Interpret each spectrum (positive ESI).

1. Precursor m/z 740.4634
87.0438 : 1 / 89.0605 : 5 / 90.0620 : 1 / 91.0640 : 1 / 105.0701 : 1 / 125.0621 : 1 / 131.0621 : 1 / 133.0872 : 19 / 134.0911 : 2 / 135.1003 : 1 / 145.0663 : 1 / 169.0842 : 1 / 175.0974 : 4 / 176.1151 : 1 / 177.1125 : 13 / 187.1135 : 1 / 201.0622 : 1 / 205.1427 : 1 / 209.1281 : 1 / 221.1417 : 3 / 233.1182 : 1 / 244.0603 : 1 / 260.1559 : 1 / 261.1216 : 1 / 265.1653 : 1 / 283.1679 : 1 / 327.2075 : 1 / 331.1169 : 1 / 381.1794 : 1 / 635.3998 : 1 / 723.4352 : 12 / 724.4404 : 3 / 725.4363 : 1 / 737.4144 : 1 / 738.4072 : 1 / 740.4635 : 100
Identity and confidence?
Ion formula C32H70NO17+; adduct and structure open. Class: Organooxygen compounds. Elutes at 188 s.
Assigned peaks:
740.4635 C32H70NO17+ (precursor)
723.4352 C32H67O17+ (NH3 lost)
331.1169 C18H19O6+
327.2075 C25H27+
283.1679 C19H23O2+
265.1653 C12H25O6+
233.1182 C14H17O3+
205.1427 C10H21O4+
177.1125 C8H17O4+
175.0974 C8H15O4+
135.1003 C6H15O3+
105.0701 C8H9+
89.0605 C4H9O2+
87.0438 C4H7O2+

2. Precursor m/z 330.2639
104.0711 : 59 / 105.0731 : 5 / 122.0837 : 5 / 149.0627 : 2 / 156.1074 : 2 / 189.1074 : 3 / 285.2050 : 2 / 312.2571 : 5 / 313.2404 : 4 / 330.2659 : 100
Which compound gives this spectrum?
Likely formula C18H35NO4 ([M+H]+, ion C18H36NO4+). Class: Carboxylic acids and derivatives. Elutes at 303 s.
Assigned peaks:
330.2659 C18H36NO4+ (precursor)
104.0711 C4H10NO2+

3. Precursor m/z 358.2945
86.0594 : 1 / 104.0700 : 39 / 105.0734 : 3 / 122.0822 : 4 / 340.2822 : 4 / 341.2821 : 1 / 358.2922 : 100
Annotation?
Ion formula C20H40NO4+; adduct and structure open. Class: Fatty Acyls. Elutes at 336 s.
Assigned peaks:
358.2922 C20H40NO4+ (precursor)
340.2822 C20H38NO3+ (H2O lost)
122.0822 C4H12NO3+
104.0700 C4H10NO2+

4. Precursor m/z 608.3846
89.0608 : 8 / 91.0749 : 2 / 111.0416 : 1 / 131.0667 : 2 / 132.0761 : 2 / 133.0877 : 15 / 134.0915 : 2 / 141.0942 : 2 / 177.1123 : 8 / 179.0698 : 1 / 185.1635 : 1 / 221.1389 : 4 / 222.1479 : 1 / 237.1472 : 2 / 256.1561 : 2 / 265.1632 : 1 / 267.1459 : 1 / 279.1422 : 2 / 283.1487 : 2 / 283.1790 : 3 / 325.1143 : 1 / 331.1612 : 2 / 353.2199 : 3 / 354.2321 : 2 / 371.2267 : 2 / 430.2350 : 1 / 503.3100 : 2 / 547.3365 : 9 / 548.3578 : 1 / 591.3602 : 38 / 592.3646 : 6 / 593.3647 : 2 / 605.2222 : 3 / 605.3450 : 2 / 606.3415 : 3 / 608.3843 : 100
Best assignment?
Ion formula C26H58NO14+; adduct and structure open. Class: Organooxygen compounds. Elutes at 166 s.
Assigned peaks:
608.3843 C26H58NO14+ (precursor)
591.3602 C26H55O14+ (NH3 lost)
371.2267 C16H35O9+
331.1612 C12H27O10+
283.1487 C22H19+
279.1422 C12H23O7+
237.1472 C14H21O3+
221.1389 C10H21O5+
177.1123 C8H17O4+
91.0749 C4H11O2+
89.0608 C4H9O2+

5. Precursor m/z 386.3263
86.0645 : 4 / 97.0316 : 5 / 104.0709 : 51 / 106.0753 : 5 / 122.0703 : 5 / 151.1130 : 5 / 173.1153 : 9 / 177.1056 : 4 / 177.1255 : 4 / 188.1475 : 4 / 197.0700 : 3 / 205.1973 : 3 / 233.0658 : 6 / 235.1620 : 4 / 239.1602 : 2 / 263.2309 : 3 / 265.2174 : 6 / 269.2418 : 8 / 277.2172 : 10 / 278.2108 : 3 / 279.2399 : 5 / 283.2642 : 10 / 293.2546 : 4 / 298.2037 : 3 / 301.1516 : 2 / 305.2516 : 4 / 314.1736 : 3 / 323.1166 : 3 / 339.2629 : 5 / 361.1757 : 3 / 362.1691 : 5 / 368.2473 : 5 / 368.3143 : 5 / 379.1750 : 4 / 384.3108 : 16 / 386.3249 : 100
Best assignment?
Ion formula C22H44NO4+; adduct and structure open. Elutes at 370 s.
Assigned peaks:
386.3249 C22H44NO4+ (precursor)
368.3143 C22H42NO3+ (H2O lost)
283.2642 C18H35O2+
104.0709 C4H10NO2+

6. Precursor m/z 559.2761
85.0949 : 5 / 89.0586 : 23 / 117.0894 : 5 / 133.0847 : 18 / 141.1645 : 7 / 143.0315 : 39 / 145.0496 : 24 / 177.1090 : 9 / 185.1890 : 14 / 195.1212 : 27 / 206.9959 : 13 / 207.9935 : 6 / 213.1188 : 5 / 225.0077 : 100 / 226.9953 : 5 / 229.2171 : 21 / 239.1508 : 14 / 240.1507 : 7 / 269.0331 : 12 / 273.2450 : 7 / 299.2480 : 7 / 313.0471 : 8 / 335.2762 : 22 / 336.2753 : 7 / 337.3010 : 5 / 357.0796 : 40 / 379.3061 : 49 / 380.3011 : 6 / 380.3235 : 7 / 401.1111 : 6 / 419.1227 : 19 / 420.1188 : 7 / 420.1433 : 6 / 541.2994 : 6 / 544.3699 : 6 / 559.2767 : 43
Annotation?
Likely formula C24H46O12S ([M+H]+, ion C24H47O12S+). Class: Fatty Acyls. Elutes at 316 s.
Assigned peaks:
559.2767 C24H47O12S+ (precursor)
419.1227 C14H27O12S+
401.1111 C14H25O11S+
379.3061 C20H43O6+
269.0331 C8H13O8S+
229.2171 C14H29O2+
225.0077 C6H9O7S+
206.9959 C6H7O6S+
185.1890 C12H25O+
145.0496 C6H9O4+
141.1645 C10H21+
133.0847 C6H13O3+
89.0586 C4H9O2+
Possible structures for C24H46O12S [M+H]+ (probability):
CCCCCCCCCCOCCOCCOCCOCCOCCOC(=O)CC(C(=O)O)S(=O)(=O)O (in silico) 10%
CCCCCCCCCCOCCOCCOCCOCCOCCOC(=O)C(CC(=O)O)S(=O)(=O)O (in silico) 4%
not listed 86%

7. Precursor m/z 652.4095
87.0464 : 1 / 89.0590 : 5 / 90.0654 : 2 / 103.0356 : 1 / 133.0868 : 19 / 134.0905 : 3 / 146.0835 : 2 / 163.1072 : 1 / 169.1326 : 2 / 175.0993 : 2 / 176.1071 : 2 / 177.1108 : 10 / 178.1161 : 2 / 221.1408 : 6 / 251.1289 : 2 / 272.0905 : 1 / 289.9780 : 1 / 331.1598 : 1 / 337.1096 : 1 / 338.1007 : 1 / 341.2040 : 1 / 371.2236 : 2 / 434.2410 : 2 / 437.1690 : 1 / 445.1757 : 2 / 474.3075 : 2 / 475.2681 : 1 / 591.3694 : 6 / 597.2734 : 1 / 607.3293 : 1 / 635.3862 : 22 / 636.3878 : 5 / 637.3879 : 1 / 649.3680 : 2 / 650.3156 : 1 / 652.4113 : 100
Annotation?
Ion formula C28H62NO15+; adduct and structure open. Class: Organooxygen compounds. Elutes at 173 s.
Assigned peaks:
652.4113 C28H62NO15+ (precursor)
635.3862 C28H59O15+ (NH3 lost)
331.1598 C12H27O10+
272.0905 C15H14NO4+
251.1289 C14H19O4+
177.1108 C8H17O4+
176.1071 C11H14NO+
133.0868 C6H13O3+
89.0590 C4H9O2+

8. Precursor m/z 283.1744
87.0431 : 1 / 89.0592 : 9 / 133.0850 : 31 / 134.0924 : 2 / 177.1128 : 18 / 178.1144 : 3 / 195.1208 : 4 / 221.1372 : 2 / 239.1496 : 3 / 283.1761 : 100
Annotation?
Tentative: Hexaethylene glycol (C12H26O7, [M+H]+), OCCOCCOCCOCCOCCOCCO, or a close isomer. Class: Organic oxygen compounds / Organooxygen compounds. Elutes at 127 s.
Assigned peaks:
283.1761 C12H27O7+ (precursor)
239.1496 C10H23O6+ (C2H4O lost)
195.1208 C8H19O5+ (C4H8O2 lost)
177.1128 C8H17O4+
133.0850 C6H13O3+
89.0592 C4H9O2+
87.0431 C4H7O2+

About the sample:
Species: Homo sapiens
Mass spectrometer: maXis
Study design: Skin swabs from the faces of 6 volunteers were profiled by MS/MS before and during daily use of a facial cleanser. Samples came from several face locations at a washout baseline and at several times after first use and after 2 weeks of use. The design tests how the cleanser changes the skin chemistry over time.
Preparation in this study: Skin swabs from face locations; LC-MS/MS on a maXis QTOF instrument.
Time: day 1, 8 hours after first use
Material: facial skin swab
Treatment: Colgate facial cleanser
Data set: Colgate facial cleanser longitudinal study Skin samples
